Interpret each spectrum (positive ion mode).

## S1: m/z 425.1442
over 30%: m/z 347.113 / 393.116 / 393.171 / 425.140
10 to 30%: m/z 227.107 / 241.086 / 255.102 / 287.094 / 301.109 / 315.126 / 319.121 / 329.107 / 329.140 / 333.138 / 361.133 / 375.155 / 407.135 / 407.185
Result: No confident match or formula. Elutes at 5.1 min.

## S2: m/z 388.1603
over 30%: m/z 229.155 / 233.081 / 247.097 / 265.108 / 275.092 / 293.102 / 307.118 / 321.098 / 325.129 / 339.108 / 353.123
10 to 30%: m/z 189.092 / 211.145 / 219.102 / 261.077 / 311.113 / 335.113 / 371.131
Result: Ion formula C17H26NO9+; adduct and structure open. Class: Prenol lipids. Elutes at 5.2 min.
Fragment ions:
- 189.092 = C12H13O2+
- 219.102 = C13H15O3+
- 247.097 = C14H15O4+
- 261.077 = C14H13O5+
- 265.108 = C14H17O5+
- 275.092 = C15H15O5+
- 293.102 = C15H17O6+ (C2H9NO3 lost)
- 307.118 = C16H19O6+ (CH7NO3 lost)
- 311.113 = C15H19O7+ (C2H7NO2 lost)
- 321.098 = C16H17O7+ (CH9NO2 lost)
- 325.129 = C16H21O7+ (CH5NO2 lost)
- 335.113 = C17H19O7+ (2 H2O + NH3 lost)
- 339.108 = C16H19O8+ (CH7NO lost)
- 353.123 = C17H21O8+ (H2O + NH3 lost)

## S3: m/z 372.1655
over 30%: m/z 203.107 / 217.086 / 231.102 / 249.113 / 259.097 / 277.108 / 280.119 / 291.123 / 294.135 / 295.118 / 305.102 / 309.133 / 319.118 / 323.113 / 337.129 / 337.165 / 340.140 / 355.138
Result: Ion formula C17H26NO8+; adduct and structure open. Elutes at 5.2 min.
Fragment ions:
- 203.107 = C13H15O2+
- 231.102 = C14H15O3+
- 249.113 = C14H17O4+
- 259.097 = C15H15O4+
- 277.108 = C15H17O5+ (C2H9NO3 lost)
- 280.119 = C14H18NO5+ (C3H8O3 lost)
- 291.123 = C16H19O5+ (CH7NO3 lost)
- 294.135 = C15H20NO5+ (C2H6O3 lost)
- 295.118 = C15H19O6+ (C2H7NO2 lost)
- 305.102 = C16H17O6+ (CH9NO2 lost)
- 309.133 = C16H21O6+ (CH5NO2 lost)
- 319.118 = C17H19O6+ (2 H2O + NH3 lost)
- 323.113 = C16H19O7+ (CH7NO lost)
- 337.129 = C17H21O7+ (H2O + NH3 lost)
- 340.140 = C16H22NO7+ (CH4O lost)

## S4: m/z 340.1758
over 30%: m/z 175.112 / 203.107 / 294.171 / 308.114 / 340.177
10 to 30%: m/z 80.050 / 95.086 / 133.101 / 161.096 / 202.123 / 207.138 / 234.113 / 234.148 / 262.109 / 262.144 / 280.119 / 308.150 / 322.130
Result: Ion formula C17H26NO6+; adduct and structure open. Class: Carboxylic acids and derivatives. Elutes at 5.2 min.
Fragment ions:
- 80.050 = C5H6N+
- 95.086 = C7H11+
- 133.101 = C10H13+
- 161.096 = C11H13O+
- 175.112 = C12H15O+
- 202.123 = C13H16NO+
- 203.107 = C13H15O2+
- 207.138 = C13H19O2+
- 234.113 = C13H16NO3+
- 234.148 = C14H20NO2+
- 262.144 = C15H20NO3+ (C2H6O3 lost)
- 280.119 = C14H18NO5+ (C3H8O lost)
- 294.171 = C16H24NO4+ (CH2O2 lost)
- 308.150 = C16H22NO5+ (CH4O lost)
- 340.177 = C17H26NO6+ (precursor)

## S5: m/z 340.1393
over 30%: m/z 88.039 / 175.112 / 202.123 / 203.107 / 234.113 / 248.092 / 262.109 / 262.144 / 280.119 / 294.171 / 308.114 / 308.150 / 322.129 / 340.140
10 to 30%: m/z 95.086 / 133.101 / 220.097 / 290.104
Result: Ion formula C16H22NO7+; adduct and structure open. Elutes at 5.3 min.
Fragment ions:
- 88.039 = C3H6NO2+
- 95.086 = C7H11+
- 133.101 = C10H13+
- 175.112 = C12H15O+
- 202.123 = C13H16NO+
- 203.107 = C13H15O2+
- 220.097 = C12H14NO3+
- 234.113 = C13H16NO3+
- 248.092 = C13H14NO4+ (C3H8O3 lost)
- 262.144 = C15H20NO3+ (CH2O4 lost)
- 280.119 = C14H18NO5+ (C2H4O2 lost)
- 290.104 = C15H16NO5+ (CH6O2 lost)
- 308.114 = C15H18NO6+ (CH4O lost)
- 322.129 = C16H20NO6+ (H2O lost)
- 340.140 = C16H22NO7+ (precursor)

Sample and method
Source given for the study: environmental samples
Instrument: Q Exactive
Material: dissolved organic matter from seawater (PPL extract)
Setting: Station M
Method: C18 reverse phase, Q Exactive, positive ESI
Extract: solid phase extraction (PPL), methanol
Study: Lab ETNP 2017 and 2018
